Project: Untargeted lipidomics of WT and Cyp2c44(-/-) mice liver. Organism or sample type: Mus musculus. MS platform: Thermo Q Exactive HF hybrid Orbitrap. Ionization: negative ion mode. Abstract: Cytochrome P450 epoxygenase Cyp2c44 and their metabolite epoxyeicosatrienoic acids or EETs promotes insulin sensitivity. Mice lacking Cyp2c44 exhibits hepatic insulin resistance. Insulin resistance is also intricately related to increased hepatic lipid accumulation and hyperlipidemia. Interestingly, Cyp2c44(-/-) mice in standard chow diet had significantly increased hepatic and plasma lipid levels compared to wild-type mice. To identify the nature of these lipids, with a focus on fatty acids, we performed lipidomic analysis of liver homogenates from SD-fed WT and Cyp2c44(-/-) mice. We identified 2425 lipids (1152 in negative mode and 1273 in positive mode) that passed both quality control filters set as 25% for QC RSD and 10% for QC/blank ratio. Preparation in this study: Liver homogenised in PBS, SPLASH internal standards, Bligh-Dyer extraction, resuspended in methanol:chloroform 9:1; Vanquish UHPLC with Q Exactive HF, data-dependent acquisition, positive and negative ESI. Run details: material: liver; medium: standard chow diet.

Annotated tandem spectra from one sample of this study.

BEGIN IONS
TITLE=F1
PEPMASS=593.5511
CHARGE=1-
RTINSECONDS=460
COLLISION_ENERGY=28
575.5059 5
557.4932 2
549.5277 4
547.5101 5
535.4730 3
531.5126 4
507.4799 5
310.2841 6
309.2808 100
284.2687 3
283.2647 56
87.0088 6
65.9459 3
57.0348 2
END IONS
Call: Ion formula C38H73O4-; adduct and structure open. Likely class: Fatty Acyls.
Assigned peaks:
87.0088 C3H3O3-
283.2647 C18H35O2-
309.2808 C20H37O2-
507.4799 C33H63O3- (C5H10O lost)
547.5101 C36H67O3- (C2H6O lost)

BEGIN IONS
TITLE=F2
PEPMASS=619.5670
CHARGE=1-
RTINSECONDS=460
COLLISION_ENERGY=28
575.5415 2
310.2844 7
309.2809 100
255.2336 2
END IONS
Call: Ion formula C40H75O4-; adduct and structure open. Likely class: Fatty Acyls.
Assigned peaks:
309.2809 C20H37O2-

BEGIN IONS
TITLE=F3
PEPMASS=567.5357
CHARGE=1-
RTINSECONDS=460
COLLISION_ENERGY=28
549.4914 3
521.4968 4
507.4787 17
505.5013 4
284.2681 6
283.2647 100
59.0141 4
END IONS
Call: Ion formula C36H71O4-; adduct and structure open.
Assigned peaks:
59.0141 C2H3O2-
283.2647 C18H35O2-
507.4787 C33H63O3- (C3H8O lost)

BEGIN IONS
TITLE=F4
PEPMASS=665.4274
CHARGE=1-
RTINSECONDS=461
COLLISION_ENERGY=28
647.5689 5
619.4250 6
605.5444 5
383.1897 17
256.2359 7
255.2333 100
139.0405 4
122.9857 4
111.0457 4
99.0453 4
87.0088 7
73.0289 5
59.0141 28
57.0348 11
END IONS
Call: Ion formula C37H61O10-; adduct and structure open.
Assigned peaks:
57.0348 C3H5O-
59.0141 C2H3O2-
73.0289 C3H5O2-
87.0088 C3H3O3-
139.0405 C7H7O3-
255.2333 C16H31O2-
619.4250 C36H59O8- (CH2O2 lost)

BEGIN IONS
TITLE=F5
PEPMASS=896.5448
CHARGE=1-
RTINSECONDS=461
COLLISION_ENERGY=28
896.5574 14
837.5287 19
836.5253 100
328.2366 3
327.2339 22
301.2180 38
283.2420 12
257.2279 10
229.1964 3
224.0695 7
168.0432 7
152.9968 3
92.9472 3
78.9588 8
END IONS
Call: Lipid: PC 20:5_22:6 (C50H78NO8P, [M+HCOO]-).
Assigned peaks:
78.9588 O3P-
168.0432 C4H11NO4P-
224.0695 C7H15NO5P-
257.2279 C19H29-
301.2180 C20H29O2-
327.2339 C22H31O2-
836.5253 C49H75NO8P- (C2H4O2 lost)

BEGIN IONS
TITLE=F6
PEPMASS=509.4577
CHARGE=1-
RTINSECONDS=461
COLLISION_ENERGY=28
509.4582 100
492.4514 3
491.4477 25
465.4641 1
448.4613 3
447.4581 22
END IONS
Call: Likely formula C32H62O4 ([M-H]-, ion C32H61O4-). Likely class: Fatty Acyls.
Possible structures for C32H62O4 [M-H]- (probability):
0.30 dotriacontanedioic acid, O=C(O)CCCCCCCCCCCCCCCCCCCCCCCCCCCCCCC(=O)O
0.04 15,16-dimethyltriacontanedioic acid, CC(CCCCCCCCCCCCCC(=O)O)C(C)CCCCCCCCCCCCCC(=O)O
0.66 none of these
Assigned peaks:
447.4581 C31H59O- (CH2O3 lost)
491.4477 C32H59O3- (H2O lost)
509.4582 C32H61O4- precursor

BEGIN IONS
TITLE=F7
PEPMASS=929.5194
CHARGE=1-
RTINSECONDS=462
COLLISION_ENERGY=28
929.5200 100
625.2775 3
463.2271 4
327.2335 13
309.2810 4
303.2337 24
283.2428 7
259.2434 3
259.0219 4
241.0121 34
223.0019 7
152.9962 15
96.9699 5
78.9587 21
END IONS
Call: Fragments are those of a phosphatidylinositol. Mass fits PI 20:4_22:6, C51H79O13P, as [M-H]-. Double-bond positions are not determined.
Assigned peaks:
78.9587 O3P-
96.9699 H2O4P-
152.9962 C3H6O5P-
223.0019 C6H8O7P-
241.0121 C6H10O8P-
259.0219 C6H12O9P-
259.2434 C19H31-
283.2428 C21H31-
303.2337 C20H31O2-
309.2810 C20H37O2-
327.2335 C22H31O2-
625.2775 C31H46O11P-
929.5200 C51H78O13P- precursor

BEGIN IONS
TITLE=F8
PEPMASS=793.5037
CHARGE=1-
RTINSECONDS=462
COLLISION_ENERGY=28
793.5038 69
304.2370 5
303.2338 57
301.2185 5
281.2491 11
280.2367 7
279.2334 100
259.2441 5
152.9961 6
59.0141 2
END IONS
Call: PG 18:2_20:4, C44H75O10P, [M-H]-; phosphatidylglycerol (or its isomer BMP) by its class-specific fragments.
Assigned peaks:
152.9961 C3H6O5P-
259.2441 C19H31-
279.2334 C18H31O2-
281.2491 C18H33O2-
301.2185 C20H29O2-
303.2338 C20H31O2-
793.5038 C44H74O10P- precursor

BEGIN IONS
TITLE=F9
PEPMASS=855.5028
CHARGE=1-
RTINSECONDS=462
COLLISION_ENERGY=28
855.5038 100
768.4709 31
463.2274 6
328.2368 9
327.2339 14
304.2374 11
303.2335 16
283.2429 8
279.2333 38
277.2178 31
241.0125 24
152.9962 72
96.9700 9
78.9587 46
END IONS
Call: [M-H]- of PI 18:2_18:3, C45H77O13P (rule-based lipid annotation). Chain lengths come from the fragments; sn-positions and double-bond positions are open.
Assigned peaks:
78.9587 O3P-
96.9700 H2O4P-
152.9962 C3H6O5P-
241.0125 C6H10O8P-
277.2178 C18H29O2-
279.2333 C18H31O2-
283.2429 C21H31-
303.2335 C20H31O2-
327.2339 C22H31O2-
855.5038 C45H76O13P- precursor

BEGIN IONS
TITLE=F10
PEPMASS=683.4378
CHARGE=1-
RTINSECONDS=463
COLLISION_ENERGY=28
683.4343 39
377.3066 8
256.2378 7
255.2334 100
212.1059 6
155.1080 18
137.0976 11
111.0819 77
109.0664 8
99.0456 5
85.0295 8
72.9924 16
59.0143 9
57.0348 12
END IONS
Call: Ion formula probably C37H63O11-.
Possible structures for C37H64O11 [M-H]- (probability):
0.17 Kijimicin, CCC(O)C1(C)CC(C)C(O)(C2CC(C)C(C3(C)CCC(C4CCC5(O4)OC(C(C)C(OC)C(C)C(=O)O)C(C)C(OC)C5C)O3)O2)O1
0.05 CCC1(C2OC(C3OC(O)(CO)C(C)CC3C)CC2C)CCC(C2(C)CCC3(CC(O)C(C)C(C(C)C(OC)C(C)C(=O)OC)O3)O2)O1
0.04 CCC1(C2OC(C3OC(CO)(OC)C(C)CC3C)CC2C)CCC(C2(C)CCC3(CC(O)C(C)C(C(C)C(OC)C(C)C(=O)O)O3)O2)O1
0.03 CCC1(C2CCC(CC)(C3OC(C4OC(O)(CO)C(C)CC4C)CC3C)O2)CCC2(CC(O)C(C)C(C(C)C(OC)C(C)C(=O)O)O2)O1
0.71 none of these
Assigned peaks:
57.0348 C3H5O-
59.0143 C2H3O2-
72.9924 C2HO3-
85.0295 C4H5O2-
99.0456 C5H7O2-
109.0664 C7H9O-
111.0819 C7H11O-
137.0976 C9H13O-
155.1080 C9H15O2-
255.2334 C16H31O2-
377.3066 C24H41O3-
683.4343 C37H63O11- precursor

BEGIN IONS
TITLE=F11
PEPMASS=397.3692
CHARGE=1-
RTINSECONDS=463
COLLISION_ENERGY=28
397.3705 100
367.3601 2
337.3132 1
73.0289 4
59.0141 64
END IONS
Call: Ion formula C25H49O3-; adduct and structure open. Likely class: Fatty Acyls.
Assigned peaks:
59.0141 C2H3O2-
73.0289 C3H5O2-
397.3705 C25H49O3- precursor

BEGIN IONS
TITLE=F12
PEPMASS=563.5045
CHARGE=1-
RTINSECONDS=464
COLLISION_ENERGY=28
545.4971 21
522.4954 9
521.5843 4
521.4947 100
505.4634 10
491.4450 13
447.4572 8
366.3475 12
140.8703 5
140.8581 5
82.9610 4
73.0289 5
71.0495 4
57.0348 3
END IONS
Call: Ion formula C36H67O4-; adduct and structure open.
Assigned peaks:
73.0289 C3H5O2-
447.4572 C31H59O-
505.4634 C33H61O3- (C3H6O lost)
521.4947 C34H65O3- (C2H2O lost)
545.4971 C36H65O3- (H2O lost)

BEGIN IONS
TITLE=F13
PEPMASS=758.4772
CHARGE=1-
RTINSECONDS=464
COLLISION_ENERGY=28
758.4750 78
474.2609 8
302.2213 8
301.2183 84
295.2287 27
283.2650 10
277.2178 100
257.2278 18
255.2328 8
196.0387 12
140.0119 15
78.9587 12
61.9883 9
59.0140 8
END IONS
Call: Head-group and chain ions give phosphatidylethanolamine: PE 18:3_20:5, C43H70NO8P, [M-H]-. Double-bond positions are not determined.
Assigned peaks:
59.0140 C2H3O2-
78.9587 O3P-
140.0119 C2H7NO4P-
196.0387 C5H11NO5P-
255.2328 C16H31O2-
257.2278 C19H29-
277.2178 C18H29O2-
283.2650 C18H35O2-
295.2287 C18H31O3-
301.2183 C20H29O2-
758.4750 C43H69NO8P- precursor

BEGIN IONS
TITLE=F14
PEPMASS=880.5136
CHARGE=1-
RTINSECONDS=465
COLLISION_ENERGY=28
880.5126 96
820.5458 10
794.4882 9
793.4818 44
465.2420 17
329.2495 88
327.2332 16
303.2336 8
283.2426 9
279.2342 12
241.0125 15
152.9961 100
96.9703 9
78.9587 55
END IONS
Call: Level 3: PS 22:5_22:6 | C50H76NO10P | [M-H]-. Double-bond positions are not determined.
Assigned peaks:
78.9587 O3P-
96.9703 H2O4P-
152.9961 C3H6O5P-
241.0125 C6H10O8P-
279.2342 C18H31O2-
283.2426 C21H31-
303.2336 C20H31O2-
327.2332 C22H31O2-
329.2495 C22H33O2-
465.2420 C25H38O6P-
793.4818 C47H70O8P- (C3H5NO2 lost)
880.5126 C50H75NO10P- precursor

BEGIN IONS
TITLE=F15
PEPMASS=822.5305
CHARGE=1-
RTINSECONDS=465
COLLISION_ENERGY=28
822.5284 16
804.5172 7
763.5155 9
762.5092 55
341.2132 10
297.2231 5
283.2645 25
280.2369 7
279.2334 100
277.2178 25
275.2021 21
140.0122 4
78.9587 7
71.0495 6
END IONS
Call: Fragments are those of a phosphatidylcholine. Mass fits PC 36:6, C44H76NO8P, as [M+HCOO]-.
Assigned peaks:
71.0495 C4H7O-
78.9587 O3P-
275.2021 C18H27O2-
277.2178 C18H29O2-
279.2334 C18H31O2-
283.2645 C18H35O2-
297.2231 C21H29O-
341.2132 C22H29O3-
762.5092 C43H73NO8P- (C2H4O2 lost)
804.5172 C45H75NO9P- (H2O lost)
822.5284 C45H77NO10P- precursor

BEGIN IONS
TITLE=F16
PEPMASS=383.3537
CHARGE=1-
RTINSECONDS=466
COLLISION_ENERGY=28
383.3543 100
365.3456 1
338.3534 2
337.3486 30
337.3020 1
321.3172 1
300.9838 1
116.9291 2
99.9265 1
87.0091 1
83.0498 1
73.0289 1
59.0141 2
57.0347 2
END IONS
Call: Ion formula C24H47O3-; adduct and structure open. Likely class: Fatty Acyls.
Assigned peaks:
57.0347 C3H5O-
59.0141 C2H3O2-
73.0289 C3H5O2-
321.3172 C22H41O- (C2H6O2 lost)
337.3486 C23H45O- (CH2O2 lost)
383.3543 C24H47O3- precursor

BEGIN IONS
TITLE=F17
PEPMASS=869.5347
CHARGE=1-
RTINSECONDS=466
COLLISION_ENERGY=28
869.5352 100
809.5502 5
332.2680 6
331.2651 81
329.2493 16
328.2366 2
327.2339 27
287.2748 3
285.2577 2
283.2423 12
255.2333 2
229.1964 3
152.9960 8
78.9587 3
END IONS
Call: Level 3: PG 44:10 | C50H79O10P | [M-H]-. Sum composition; the individual chains are not resolved.
Assigned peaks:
78.9587 O3P-
152.9960 C3H6O5P-
229.1964 C17H25-
327.2339 C22H31O2-
329.2493 C22H33O2-
331.2651 C22H35O2-
869.5352 C50H78O10P- precursor

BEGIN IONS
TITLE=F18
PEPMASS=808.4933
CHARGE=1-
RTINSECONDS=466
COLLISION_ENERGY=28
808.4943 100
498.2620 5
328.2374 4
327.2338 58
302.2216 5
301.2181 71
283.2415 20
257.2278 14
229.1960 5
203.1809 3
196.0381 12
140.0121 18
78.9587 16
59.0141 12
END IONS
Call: PE 20:5_22:6, C47H72NO8P, [M-H]-; phosphatidylethanolamine by its class-specific fragments.
Assigned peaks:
59.0141 C2H3O2-
78.9587 O3P-
140.0121 C2H7NO4P-
196.0381 C5H11NO5P-
203.1809 C15H23-
229.1960 C17H25-
257.2278 C19H29-
301.2181 C20H29O2-
327.2338 C22H31O2-
498.2620 C25H41NO7P-
808.4943 C47H71NO8P- precursor

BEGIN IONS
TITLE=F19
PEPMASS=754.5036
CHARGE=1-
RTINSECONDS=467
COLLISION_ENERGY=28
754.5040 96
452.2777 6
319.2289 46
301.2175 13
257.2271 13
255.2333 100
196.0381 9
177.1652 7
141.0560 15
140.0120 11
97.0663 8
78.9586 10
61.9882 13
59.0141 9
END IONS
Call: Ion formula C41H73NO9P-; adduct and structure open. Likely class: Glycerophospholipids.
Assigned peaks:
59.0141 C2H3O2-
78.9586 O3P-
97.0663 C6H9O-
140.0120 C2H7NO4P-
141.0560 C7H9O3-
177.1652 C13H21-
196.0381 C5H11NO5P-
255.2333 C16H31O2-
257.2271 C19H29-
301.2175 C20H29O2-
319.2289 C20H31O3-
452.2777 C21H43NO7P-
754.5040 C41H73NO9P- precursor

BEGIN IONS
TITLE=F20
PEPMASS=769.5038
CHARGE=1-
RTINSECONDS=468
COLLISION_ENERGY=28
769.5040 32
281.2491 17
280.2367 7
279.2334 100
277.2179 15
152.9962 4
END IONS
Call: Fragments are those of a phosphatidylglycerol (or its isomer BMP). Mass fits PG 18:2_18:2, C42H75O10P, as [M-H]-.
Assigned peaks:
152.9962 C3H6O5P-
277.2179 C18H29O2-
279.2334 C18H31O2-
281.2491 C18H33O2-
769.5040 C42H74O10P- precursor

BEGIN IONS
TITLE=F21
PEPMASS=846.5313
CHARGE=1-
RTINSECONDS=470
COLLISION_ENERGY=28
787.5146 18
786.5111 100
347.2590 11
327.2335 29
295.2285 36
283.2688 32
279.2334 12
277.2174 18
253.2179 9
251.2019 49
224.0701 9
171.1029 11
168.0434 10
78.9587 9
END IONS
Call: PC 16:2_22:6, C46H76NO8P, [M+HCOO]-; phosphatidylcholine by its class-specific fragments.
Assigned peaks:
78.9587 O3P-
168.0434 C4H11NO4P-
171.1029 C9H15O3-
224.0701 C7H15NO5P-
251.2019 C16H27O2-
253.2179 C16H29O2-
277.2174 C18H29O2-
279.2334 C18H31O2-
295.2285 C18H31O3-
327.2335 C22H31O2-
347.2590 C22H35O3-
786.5111 C45H73NO8P- (C2H4O2 lost)

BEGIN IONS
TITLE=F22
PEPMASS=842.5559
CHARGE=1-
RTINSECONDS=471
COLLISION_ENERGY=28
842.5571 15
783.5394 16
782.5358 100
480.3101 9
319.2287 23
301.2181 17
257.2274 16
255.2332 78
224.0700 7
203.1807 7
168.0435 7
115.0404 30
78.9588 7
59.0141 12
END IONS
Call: Likely formula C44H80NO9P ([M+HCOO]-, ion C45H81NO11P-). Likely class: Glycerophospholipids.
Assigned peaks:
59.0141 C2H3O2-
78.9588 O3P-
115.0404 C5H7O3-
168.0435 C4H11NO4P-
203.1807 C15H23-
224.0700 C7H15NO5P-
255.2332 C16H31O2-
257.2274 C19H29-
301.2181 C20H29O2-
319.2287 C20H31O3-
480.3101 C23H47NO7P-
782.5358 C43H77NO9P- (C2H4O2 lost)
842.5571 C45H81NO11P- precursor

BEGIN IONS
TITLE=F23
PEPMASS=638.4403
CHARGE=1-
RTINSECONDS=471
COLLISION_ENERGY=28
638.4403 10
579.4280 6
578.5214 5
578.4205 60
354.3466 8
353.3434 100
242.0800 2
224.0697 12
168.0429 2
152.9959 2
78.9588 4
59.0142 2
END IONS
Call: [M+HCOO]- of LPC 23:0, C31H64NO7P (rule-based lipid annotation).
Assigned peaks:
224.0697 C7H15NO5P-
353.3434 C23H45O2-
578.4205 C30H61NO7P- (C2H4O2 lost)
638.4403 C32H65NO9P- precursor

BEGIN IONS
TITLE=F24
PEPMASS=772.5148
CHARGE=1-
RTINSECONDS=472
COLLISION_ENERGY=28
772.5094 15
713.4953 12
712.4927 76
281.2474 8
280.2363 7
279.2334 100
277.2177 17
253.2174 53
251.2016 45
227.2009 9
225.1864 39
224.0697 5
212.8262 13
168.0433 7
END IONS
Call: [M+HCOO]- of PC 32:3, C40H74NO8P (rule-based lipid annotation).
Assigned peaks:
168.0433 C4H11NO4P-
224.0697 C7H15NO5P-
225.1864 C14H25O2-
251.2016 C16H27O2-
253.2174 C16H29O2-
277.2177 C18H29O2-
279.2334 C18H31O2-
712.4927 C39H71NO8P- (C2H4O2 lost)
772.5094 C41H75NO10P- precursor

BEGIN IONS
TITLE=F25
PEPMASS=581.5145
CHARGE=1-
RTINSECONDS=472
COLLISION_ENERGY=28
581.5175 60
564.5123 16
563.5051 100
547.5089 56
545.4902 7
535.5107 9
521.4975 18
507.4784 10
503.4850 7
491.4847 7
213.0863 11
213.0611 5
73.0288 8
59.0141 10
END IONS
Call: Ion formula probably C36H69O5-.
Assigned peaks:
59.0141 C2H3O2-
73.0288 C3H5O2-
491.4847 C33H63O2- (C3H6O3 lost)
503.4850 C34H63O2- (C2H6O3 lost)
507.4784 C33H63O3- (C3H6O2 lost)
535.5107 C35H67O3- (CH2O2 lost)
563.5051 C36H67O4- (H2O lost)
581.5175 C36H69O5- precursor

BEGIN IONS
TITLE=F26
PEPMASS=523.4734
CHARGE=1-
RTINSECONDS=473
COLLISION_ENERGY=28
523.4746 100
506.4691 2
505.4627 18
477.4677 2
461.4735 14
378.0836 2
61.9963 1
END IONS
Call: Ion formula C33H63O4-; adduct and structure open. Likely class: Fatty Acyls.
Assigned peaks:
461.4735 C32H61O- (CH2O3 lost)
477.4677 C32H61O2- (CH2O2 lost)
505.4627 C33H61O3- (H2O lost)
523.4746 C33H63O4- precursor

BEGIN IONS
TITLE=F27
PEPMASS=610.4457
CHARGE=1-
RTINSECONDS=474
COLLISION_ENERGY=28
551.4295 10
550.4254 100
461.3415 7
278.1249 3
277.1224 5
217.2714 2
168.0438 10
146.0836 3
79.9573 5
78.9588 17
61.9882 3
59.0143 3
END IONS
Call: Level 4: C31H65NO8P-.
Assigned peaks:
78.9588 O3P-
168.0438 C4H11NO4P-
277.1224 C12H22O5P-
461.3415 C25H50O5P-
550.4254 C29H61NO6P- (C2H4O2 lost)

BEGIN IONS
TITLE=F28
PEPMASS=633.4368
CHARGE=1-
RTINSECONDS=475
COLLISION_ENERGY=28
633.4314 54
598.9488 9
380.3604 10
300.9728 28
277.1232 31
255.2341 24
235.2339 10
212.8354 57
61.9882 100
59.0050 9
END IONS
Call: Unassigned.

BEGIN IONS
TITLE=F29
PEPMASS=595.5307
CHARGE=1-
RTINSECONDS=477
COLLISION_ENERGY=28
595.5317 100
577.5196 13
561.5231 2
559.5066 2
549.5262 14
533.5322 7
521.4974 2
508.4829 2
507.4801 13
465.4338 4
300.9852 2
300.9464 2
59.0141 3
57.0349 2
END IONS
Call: Ion formula C37H71O5-; adduct and structure open.
Assigned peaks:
57.0349 C3H5O-
59.0141 C2H3O2-
465.4338 C30H57O3-
507.4801 C33H63O3- (C4H8O2 lost)
533.5322 C36H69O2- (CH2O3 lost)
549.5262 C36H69O3- (CH2O2 lost)
577.5196 C37H69O4- (H2O lost)
595.5317 C37H71O5- precursor

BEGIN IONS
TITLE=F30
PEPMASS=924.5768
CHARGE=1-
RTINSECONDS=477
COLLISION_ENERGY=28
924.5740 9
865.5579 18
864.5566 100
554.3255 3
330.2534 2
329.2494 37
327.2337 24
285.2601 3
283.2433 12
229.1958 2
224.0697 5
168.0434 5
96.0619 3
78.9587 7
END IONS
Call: Level 3: PC 22:5_22:6 | C52H82NO8P | [M+HCOO]-.
Assigned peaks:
78.9587 O3P-
168.0434 C4H11NO4P-
224.0697 C7H15NO5P-
283.2433 C21H31-
327.2337 C22H31O2-
329.2494 C22H33O2-
864.5566 C51H79NO8P- (C2H4O2 lost)
924.5740 C53H83NO10P- precursor

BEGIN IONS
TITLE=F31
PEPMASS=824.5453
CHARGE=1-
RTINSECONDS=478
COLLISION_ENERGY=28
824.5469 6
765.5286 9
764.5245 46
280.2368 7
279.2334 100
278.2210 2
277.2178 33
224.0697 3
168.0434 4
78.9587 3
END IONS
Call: Level 3: PC 18:2_18:3 | C44H78NO8P | [M+HCOO]-.
Assigned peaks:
168.0434 C4H11NO4P-
277.2178 C18H29O2-
279.2334 C18H31O2-
764.5245 C43H75NO8P- (C2H4O2 lost)
824.5469 C45H79NO10P- precursor

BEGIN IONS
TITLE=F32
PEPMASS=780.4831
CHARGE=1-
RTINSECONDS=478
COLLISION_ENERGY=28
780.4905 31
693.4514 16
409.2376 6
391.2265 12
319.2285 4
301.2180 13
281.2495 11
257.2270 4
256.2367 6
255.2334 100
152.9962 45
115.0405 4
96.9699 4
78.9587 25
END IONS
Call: Head-group and chain ions give phosphatidylserine: PS 16:0_20:5, C42H72NO10P, [M-H]-. Chain lengths come from the fragments; sn-positions and double-bond positions are open.
Assigned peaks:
78.9587 O3P-
115.0405 C5H7O3-
152.9962 C3H6O5P-
255.2334 C16H31O2-
257.2270 C19H29-
281.2495 C18H33O2-
301.2180 C20H29O2-
391.2265 C19H36O6P-
693.4514 C39H66O8P- (C3H5NO2 lost)
780.4905 C42H71NO10P- precursor

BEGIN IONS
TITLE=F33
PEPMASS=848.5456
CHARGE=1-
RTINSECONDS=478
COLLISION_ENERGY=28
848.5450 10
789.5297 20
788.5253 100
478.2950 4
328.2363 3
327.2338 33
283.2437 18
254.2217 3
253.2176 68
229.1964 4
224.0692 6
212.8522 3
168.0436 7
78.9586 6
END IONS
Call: Lipid: PC 16:1_22:6 (C46H78NO8P, [M+HCOO]-).
Assigned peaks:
78.9586 O3P-
168.0436 C4H11NO4P-
224.0692 C7H15NO5P-
253.2176 C16H29O2-
283.2437 C21H31-
327.2338 C22H31O2-
788.5253 C45H75NO8P- (C2H4O2 lost)
848.5450 C47H79NO10P- precursor
